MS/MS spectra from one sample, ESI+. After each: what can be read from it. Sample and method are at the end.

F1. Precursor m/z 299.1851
281.175(100) <C16H25O4+ (H2O lost)>, 211.170(100) <C13H23O2+ (C3H4O3 lost)>, 169.086(67) <C9H13O3+>, 85.101(48) <C6H13+>, 113.096(45) <C7H13O+>, 249.149(40) <C15H21O3+ (CH6O2 lost)>, 239.164(25) <C14H23O3+ (C2H4O2 lost)>, 221.153(21) <C14H21O2+ (C2H6O3 lost)>, 175.148(17) <C13H19+>, 267.160(16) <C15H23O4+ (CH4O lost)>, 95.086(15) <C7H11+>, 203.143(14) <C14H19O+ (C2H8O4 lost)>, 169.123(13) <C10H17O2+>, 231.138(12) <C15H19O2+ (CH8O3 lost)>
What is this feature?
The ion is C16H27O5+. Observed at 286 s.

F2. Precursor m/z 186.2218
186.222(100) <precursor>, 85.101(22) <C6H13+>, 84.960(15), 133.965(3), 115.954(2), 85.963(2), 138.119(1)
Identity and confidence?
The ion is C12H28N+. Class: Organonitrogen compounds. Observed at 275 s.

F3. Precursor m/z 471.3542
426.333(100) <C23H44N3O4+ (CH3NO lost)>, 238.217(57) <C15H28NO+>, 189.123(53) <C8H17N2O3+>, 86.097(53) <C5H12N+>, 284.222(39) <C16H30NO3+>, 266.212(38) <C16H28NO2+>, 327.265(31) <C18H35N2O3+>, 140.143(28) <C9H18N+>, 454.327(27) <C24H44N3O5+ (NH3 lost)>, 256.227(26) <C15H30NO2+>, 153.127(24) <C10H17O+>, 211.181(23) <C12H23N2O+>, 257.186(22) <C13H25N2O3+>, 383.291(20) <C21H39N2O4+ (C3H8N2O lost)>
What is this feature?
The ion is C24H47N4O5+. Class: Peptidomimetics. Observed at 300 s.

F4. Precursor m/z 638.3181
227.103(100) <C10H15N2O4+>, 245.129(64) <C14H17N2O2+>, 120.081(62) <C8H10N+>, 217.134(61) <C13H17N2O+>, 374.171(57) <C19H24N3O5+>, 199.108(48) <C9H15N2O3+>, 638.319(39) <precursor>, 473.239(28) <C24H33N4O6+>, 445.246(27) <C23H33N4O5+>, 326.171(27) <C15H24N3O5+>, 166.086(22) <C9H12NO2+>, 201.123(17) <C9H17N2O3+>, 491.252(17), 102.055(15) <C4H8NO2+>
Identity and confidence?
Ion C33H44N5O8+, likely [M+H]+ of C33H43N5O8; structure open. Observed at 180 s.
Chance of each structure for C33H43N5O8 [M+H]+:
- CC(C)C(NC(=O)C(CCC(=O)O)NC(=O)C1CCCN1C(=O)C(N)Cc1ccccc1)C(=O)NC(Cc1ccccc1)C(=O)O (in silico): 0.22
- something else: 0.78

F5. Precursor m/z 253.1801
165.091(100) <C10H13O2+ (C5H12O lost)>, 253.180(69) <precursor>, 169.086(32) <C9H13O3+ (C6H12 lost)>, 235.169(30) <C15H23O2+ (H2O lost)>, 123.044(22) <C7H7O2+>, 207.138(21) <C13H19O2+ (C2H6O lost)>, 151.076(16) <C9H11O2+>, 137.060(15) <C8H9O2+>, 139.039(11) <C7H7O3+>, 127.039(9) <C6H7O3+>, 211.134(5) <C12H19O3+ (C3H6 lost)>, 85.102(5) <C6H13+>
Identity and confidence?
Ion C15H25O3+, likely [M+H]+ of C15H24O3; structure open. Observed at 305 s.

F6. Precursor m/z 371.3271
115.087(100) <C5H11N2O+>, 371.327(80) <precursor>, 116.071(53) <C5H10NO2+>, 133.097(25) <C5H13N2O2+>, 308.295(13) <C20H38NO+ (CH5NO2 lost)>, 354.299(12) <C21H40NO3+ (NH3 lost)>, 353.162(11), 353.319(5), 325.165(4)
Which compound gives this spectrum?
The ion is C21H43N2O3+. Class: Carboxylic acids and derivatives. Observed at 304 s.

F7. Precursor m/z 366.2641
249.185(100) <C16H25O2+>, 118.086(39) <C5H12NO2+>, 101.060(11) <C5H9O2+>, 221.154(11) <C14H21O2+>, 165.091(10) <C10H13O2+>, 137.060(5) <C8H9O2+>
What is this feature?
The ion is C21H36NO4+. Observed at 232 s.

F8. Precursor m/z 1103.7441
229.155(100) <C11H21N2O3+>, 552.376(84), 211.144(41) <C11H19N2O2+>, 183.149(31) <C10H19N2O+>, 86.097(23) <C5H12N+>, 324.228(15) <C17H30N3O3+>, 342.239(9)
Identity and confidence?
The ion is C56H99N10O12+. Observed at 185 s.

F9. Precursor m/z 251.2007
251.201(100) <precursor>, 167.107(53) <C10H15O2+ (C6H12 lost)>, 111.044(24) <C6H7O2+>, 153.091(13) <C9H13O2+ (C7H14 lost)>, 195.138(13) <C12H19O2+ (C4H8 lost)>, 133.065(12) <C9H9O+>, 85.101(11) <C6H13+>, 123.044(4) <C7H7O2+>
Annotation?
The ion is C16H27O2+. Observed at 310 s.

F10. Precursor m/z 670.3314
229.155(100) <C11H21N2O3+>, 155.082(14), 207.088(13) <C9H11N4O2+>, 120.081(13) <C8H10N+>, 217.134(10) <C13H17N2O+>, 414.189(9) <C24H26F2NO3+>, 255.113(9) <C15H15N2O2+>, 183.149(9) <C10H19N2O+>, 127.086(6) <C6H11N2O+>, 227.119(5) <C11H16FN2O2+>, 610.296(4) <C34H37FN7O3+ (C3H5F lost)>
What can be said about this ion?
Best formula C37H41F2N7O3 as [M+H]+; not identified further. Observed at 173 s.

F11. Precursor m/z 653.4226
183.149(100) <C10H19N2O+>, 211.144(87) <C11H19N2O2+>, 330.202(54) <C15H28N3O5+>, 653.425(40) <precursor>, 86.097(35) <C5H12N+>, 312.192(14) <C15H26N3O4+>, 324.228(11) <C17H30N3O3+>, 306.218(8) <C17H28N3O2+>, 215.140(8) <C10H19N2O3+>, 233.150(8) <C10H21N2O4+>, 443.286(6) <C21H39N4O6+>, 421.281(5), 534.366(5) <C28H48N5O5+>
Which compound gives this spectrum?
Ion C32H57N6O8+, likely [M+H]+ of C32H56N6O8; structure open. Class: Polypeptides. Observed at 171 s.

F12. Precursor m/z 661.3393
183.149(100) <C10H19N2O+>, 211.144(75) <C11H19N2O2+>, 360.196(73), 155.082(51) <C7H11N2O2+>, 127.087(36) <C6H11N2O+>, 86.097(25) <C5H12N+>, 120.081(11) <C8H10N+>, 229.156(9), 217.134(9) <C13H17N2O+>, 284.140(8) <C16H18N3O2+>, 263.142(8), 302.149(7), 371.205(7), 308.151(5)
Identity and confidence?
Ion C32H49N6O7S+, likely [M+H]+ of C32H48N6O7S; structure open. Class: Polypeptides. Observed at 183 s.
Chance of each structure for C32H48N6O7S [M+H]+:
- CSCCC(NC(=O)C(CC(C)C)NC(=O)C1CCCN1C(=O)C(Cc1ccccc1)NC(=O)C1CCCN1C(=O)CN)C(=O)O (in silico): 0.16
- CCC(C)C(NC(=O)C1CCCN1C(=O)C(Cc1ccccc1)NC(=O)C1CCCN1C(=O)CN)C(=O)NC(CCSC)C(=O)O (in silico): 0.05
- something else: 0.79

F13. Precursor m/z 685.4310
183.149(100) <C10H19N2O+>, 211.144(73) <C11H19N2O2+>, 86.097(52) <C5H12N+>, 217.133(45) <C13H17N2O+>, 245.128(43) <C14H17N2O2+>, 441.307(27) <C22H41N4O5+>, 324.228(24) <C17H30N3O3+>, 231.171(21) <C11H23N2O3+>, 120.081(14) <C8H10N+>, 685.430(14) <precursor>, 457.283(7), 342.181(7) <C19H24N3O3+>, 570.367(7) <C31H48N5O5+>, 568.353(7)
Which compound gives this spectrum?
Ion C36H57N6O7+, likely [M+H]+ of C36H56N6O7; structure open. Class: Polypeptides. Observed at 198 s.
Chance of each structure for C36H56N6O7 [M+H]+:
- CCC(C)C(NC(=O)C(NC(=O)C1CCCN1C(=O)C(Cc1ccccc1)NC(=O)C1CCCN1)C(C)CC)C(=O)NC(C(=O)O)C(C)C: 0.30
- something else: 0.70

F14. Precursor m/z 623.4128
183.149(100) <C10H19N2O+>, 211.144(85) <C11H19N2O2+>, 300.192(63) <C14H26N3O4+>, 86.097(31) <C5H12N+>, 623.413(30) <precursor>, 203.139(9) <C9H19N2O3+>, 324.227(8), 184.153(7), 212.147(7), 377.227(7), 413.277(5), 217.134(5) <C13H17N2O+>, 306.216(5), 229.155(5) <C11H21N2O3+>
Best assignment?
Ion C31H55N6O7+, likely [M+H]+ of C31H54N6O7; structure open. Observed at 177 s.

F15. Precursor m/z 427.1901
324.163(100) <C17H26NO3S+>, 409.180(35) <C20H29N2O5S+ (H2O lost)>, 266.175(21) <C15H24NO3+>, 306.152(16) <C17H24NO2S+>, 352.159(12) <C18H26NO4S+ (C2H5NO2 lost)>, 196.097(10) <C10H14NO3+>, 116.017(9) <C4H6NOS+>, 381.184(9) <C19H29N2O4S+ (CH2O2 lost)>, 278.178(6), 291.182(5), 236.074(5) <C12H14NO2S+>, 254.086(5) <C12H16NO3S+>
What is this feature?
Ion C20H31N2O6S+, likely [M+H]+ of C20H30N2O6S; structure open. Class: Carboxylic acids and derivatives. Observed at 291 s.

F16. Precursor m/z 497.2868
325.274(100) <C20H37O3+>, 155.011(13) <C3H8O5P+>, 98.984(10) <H4O4P+>, 95.085(9) <C7H11+>, 461.265(8) <C23H42O7P+ (2 H2O lost)>, 81.070(7) <C6H9+>, 97.101(7) <C7H13+>, 83.086(7) <C6H11+>
What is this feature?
Ion C23H46O9P+, likely [M+H]+ of C23H45O9P; structure open. Class: Glycerophospholipids. Observed at 305 s.

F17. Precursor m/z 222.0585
190.032(100) <C10H8NOS+ (CH4O lost)>, 222.059(10) <precursor>, 176.017(4) <C9H6NOS+ (C2H6O lost)>, 178.123(4)
What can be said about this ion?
The ion is C11H12NO2S+. Observed at 213 s.

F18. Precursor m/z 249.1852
249.185(100) <precursor>, 221.154(37) <C14H21O2+ (C2H4 lost)>, 137.060(32) <C8H9O2+>, 165.091(31) <C10H13O2+ (C6H12 lost)>, 190.031(5), 151.076(4) <C9H11O2+ (C7H14 lost)>, 84.960(4)
Annotation?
The ion is C16H25O2+. Observed at 216 s.

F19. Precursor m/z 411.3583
84.081(100) <C5H10N+>, 411.358(68) <precursor>, 129.102(58) <C6H13N2O+>, 130.086(36) <C6H12NO2+>, 147.113(21) <C6H15N2O2+>
What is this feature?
Ion C24H47N2O3+, likely [M+H]+ of C24H46N2O3; structure open. Class: Carboxylic acids and derivatives. Observed at 310 s.

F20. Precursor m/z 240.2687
240.269(100) <precursor>, 83.086(24) <C6H11+>, 97.101(18) <C7H13+>, 111.117(5) <C8H15+>
Annotation?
The ion is C16H34N+. Observed at 309 s.

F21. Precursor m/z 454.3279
426.333(100) <C23H44N3O4+ (CO lost)>, 86.097(95), 238.217(80) <C15H28NO+>, 266.211(48) <C16H28NO2+>, 140.143(46) <C9H18N+>, 327.264(46), 153.128(44) <C10H17O+>, 189.123(40) <C8H17N2O3+>, 284.222(39) <C16H30NO3+>, 257.186(37) <C13H25N2O3+>, 211.181(37) <C12H23N2O+>, 256.227(33) <C15H30NO2+>, 158.118(28), 239.176(24) <C13H23N2O2+>
Best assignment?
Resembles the [M+H]+ spectrum of Xefoampeptide B (CCCCCCCC1CC(=O)NC(CC(C)C)C(=O)NC(CC(C)C)C(=O)NC(C(C)C)C(=O)O1, m/z 496.3745); the precursor differs by -C3H6. Formula C24H43N3O5, [M+H]+. The formula is firmer than the structure. Observed at 300 s.

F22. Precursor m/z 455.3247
86.097(100) <C5H12N+>, 183.149(32) <C10H19N2O+>, 211.144(25) <C11H19N2O2+>, 342.238(13) <C17H32N3O4+>, 455.322(13) <precursor>, 231.171(8) <C11H23N2O3+>, 197.129(7) <C10H17N2O2+>, 245.186(6) <C12H25N2O3+>, 324.227(5), 215.139(5) <C10H19N2O3+>, 310.212(4) <C16H28N3O3+>
Annotation?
Ion C23H43N4O5+, likely [M+H]+ of C23H42N4O5; structure open. Observed at 178 s.
Chance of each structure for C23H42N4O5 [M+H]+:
- CC(C)CC(N)C(=O)N1CCCC1C(=O)NC(CC(C)C)C(=O)NC(CC(C)C)C(=O)O: 0.09
- CCC(C)C(N)C(=O)N1CCCC1C(=O)NC(C(=O)NC(C(=O)O)C(C)CC)C(C)CC (in silico): 0.04
- something else: 0.87

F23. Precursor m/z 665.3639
665.363(100) <precursor>, 439.195(30), 552.280(30), 506.277(11), 342.143(6) <C16H21N3NaO4+>, 296.137(4) <C15H19N3NaO2+>, 229.154(3) <C11H21N2O3+>, 412.328(2), 633.150(2), 305.997(2), 621.231(2), 145.886(2)
What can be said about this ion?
Ion C33H50N6NaO7+, likely [M+Na]+ of C33H50N6O7; structure open. Class: Polypeptides. Observed at 194 s.

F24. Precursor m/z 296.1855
246.149(100) <C15H20NO2+ (CH6O2 lost)>, 296.186(100) <precursor>, 218.154(94) <C14H20NO+ (C2H6O3 lost)>, 278.175(85) <C16H24NO3+ (H2O lost)>, 236.165(76) <C14H22NO2+ (C2H4O2 lost)>, 250.180(72) <C15H24NO2+ (CH2O2 lost)>, 182.081(56) <C9H12NO3+>, 166.086(45) <C9H12NO2+>, 185.081(43) <C9H13O4+>, 180.102(39) <C10H14NO2+>, 136.076(39) <C8H10NO+>, 153.055(35) <C8H9O3+>, 264.159(29) <C15H22NO3+ (CH4O lost)>, 148.076(21) <C9H10NO+>
Which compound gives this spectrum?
The ion is C16H26NO4+. Observed at 306 s.

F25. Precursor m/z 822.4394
245.129(100) <C14H17N2O2+>, 217.134(96) <C13H17N2O+>, 201.123(83) <C9H17N2O3+>, 360.192(62), 173.128(61) <C8H17N2O2+>, 300.191(40) <C14H26N3O4+>, 263.140(32) <C14H19N2O3+>, 116.071(28) <C5H10NO2+>, 120.081(27) <C8H10N+>, 136.076(24) <C8H10NO+>, 523.256(14), 255.171(12) <C13H23N2O3+>, 86.097(11) <C5H12N+>, 233.129(11) <C13H17N2O2+>
Annotation?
Ion C42H60N7O10+, likely [M+H]+ of C42H59N7O10; structure open. Class: Carboxylic acids and derivatives. Observed at 188 s.
Chance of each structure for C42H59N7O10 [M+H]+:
- CC(C)CC(NC(=O)C(N)CO)C(=O)NC(C(=O)NC(Cc1ccc(O)cc1)C(=O)N1CCCC1C(=O)NC(Cc1ccccc1)C(=O)N1CCCC1C(=O)O)C(C)C (in silico): 0.08
- CCC(C)C(NC(=O)C(N)CO)C(=O)NC(C(=O)NC(Cc1ccc(O)cc1)C(=O)N1CCCC1C(=O)NC(Cc1ccccc1)C(=O)N1CCCC1C(=O)O)C(C)C (in silico): 0.03
- something else: 0.89

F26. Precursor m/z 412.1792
384.184(100) <C19H30NO5S+ (CO lost)>, 130.050(99) <C5H8NO3+>, 112.039(98) <C5H6NO2+>, 283.064(56) <C13H15O5S+>, 338.178(49) <C18H28NO3S+ (C2H2O3 lost)>, 102.055(44) <C4H8NO2+>, 211.042(26) <C10H11O3S+>, 193.032(25) <C10H9O2S+>, 153.037(21) <C8H9OS+>, 134.027(20) <C4H8NO2S+>, 353.142(15) <C18H25O5S+ (C2H5NO lost)>, 237.059(10) <C12H13O3S+>, 307.136(10) <C17H23O3S+>, 263.110(10) <C15H19O2S+>
Which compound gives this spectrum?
The ion is C20H30NO6S+. Observed at 296 s.

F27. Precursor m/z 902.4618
229.155(100) <C11H21N2O3+>, 212.103(47) <C9H14N3O3+>, 120.081(44) <C8H10N+>, 440.251(32), 350.135(12), 332.124(11) <C16H18N3O5+>, 902.456(11) <precursor>, 167.082(11) <C8H11N2O2+>, 184.108(10) <C8H14N3O2+>, 309.146(9), 195.077(9) <C9H11N2O3+>, 201.124(8) <C9H17N2O3+>, 86.097(7) <C5H12N+>, 217.097(7) <C12H13N2O2+>
What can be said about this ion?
The ion is C42H64N9O13+. Class: Peptidomimetics. Observed at 170 s.

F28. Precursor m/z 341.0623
341.063(100) <precursor>, 172.043(68) <C7H10NO2S+>, 128.053(61) <C6H10NS+>, 206.027(46) <C10H8NO2S+>, 146.027(39) <C5H8NO2S+>, 196.042(9) <C9H10NO2S+>, 100.022(7) <C4H6NS+>, 82.065(6) <C5H8N+>, 136.039(5) <C7H6NO2+>
Identity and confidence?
Ion C14H17N2O4S2+, likely [M+H]+ of C14H16N2O4S2; structure open. Class: Carboxylic acids and derivatives. Observed at 190 s.

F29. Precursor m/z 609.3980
183.149(100) <C10H19N2O+>, 286.176(87) <C13H24N3O4+>, 211.144(84) <C11H19N2O2+>, 86.097(34) <C5H12N+>, 609.398(34) <precursor>, 324.228(10) <C17H30N3O3+>, 189.123(10) <C8H17N2O3+>, 399.259(9) <C19H35N4O5+>, 306.216(6), 126.055(4) <C6H8NO2+>
Which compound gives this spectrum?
Ion C30H53N6O7+, likely [M+H]+ of C30H52N6O7; structure open. Class: Polypeptides. Observed at 174 s.

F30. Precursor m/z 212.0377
194.027(100) <C9H8NO2S+ (H2O lost)>, 212.038(35) <precursor>, 166.032(21) <C8H8NOS+ (CH2O2 lost)>, 195.035(16) <C9H9NO2S+•>, 178.032(14), 120.044(13) <C7H6NO+ (C2H4O2S lost)>, 88.953(9)
What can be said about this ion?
Ion C9H10NO3S+, likely [M+H]+ of C9H9NO3S; structure open. Observed at 212 s.

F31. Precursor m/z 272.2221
237.185(100) <C15H25O2+ (H2O + NH3 lost)>, 113.096(21) <C7H13O+>, 85.101(19) <C6H13+>, 153.091(7), 219.174(5) <C15H23O+ (2 H2O + NH3 lost)>
Best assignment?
Ion C15H30NO3+, likely [M+NH4]+ of C15H26O3; structure open. Observed at 298 s.

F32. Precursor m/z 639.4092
183.149(100) <C10H19N2O+>, 211.144(94) <C11H19N2O2+>, 316.187(63) <C14H26N3O5+>, 639.406(43) <precursor>, 86.097(33) <C5H12N+>, 324.228(12) <C17H30N3O3+>, 298.175(8), 219.134(8) <C9H19N2O4+>, 429.270(6) <C20H37N4O6+>, 306.218(5) <C17H28N3O2+>, 421.281(5)
What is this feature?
Ion C31H55N6O8+, likely [M+H]+ of C31H54N6O8; structure open. Class: Polypeptides. Observed at 167 s.

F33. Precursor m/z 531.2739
269.157(100) <C15H25O2S+>, 401.210(76) <C19H33N2O5S+>, 357.221(56) <C18H33N2O3S+>, 312.162(49) <C16H26NO3S+>, 513.262(34) <C25H41N2O7S+ (H2O lost)>, 286.183(31) <C15H28NO2S+>, 294.152(25) <C16H24NO2S+>, 149.074(21) <C5H13N2OS+>, 86.060(17) <C4H8NO+>, 241.126(16) <C13H21O2S+>, 171.048(14) <C8H11O2S+>, 268.174(14), 328.195(13) <C17H30NO3S+>, 266.158(6) <C15H24NOS+>
What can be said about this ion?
Ion C25H43N2O8S+; neutral C25H42N2O8S, RDBE 6; structure open. Observed at 270 s.

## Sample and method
Organisms in the study include: Pseudomonas, Bacillus
Acquired on: Q Exactive
Preparation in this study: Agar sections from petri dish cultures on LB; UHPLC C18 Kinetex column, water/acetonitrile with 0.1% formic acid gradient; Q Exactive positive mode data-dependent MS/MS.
Run details: time: 96 h; medium: LB agar
Project: Pseud Bac timecourse 2
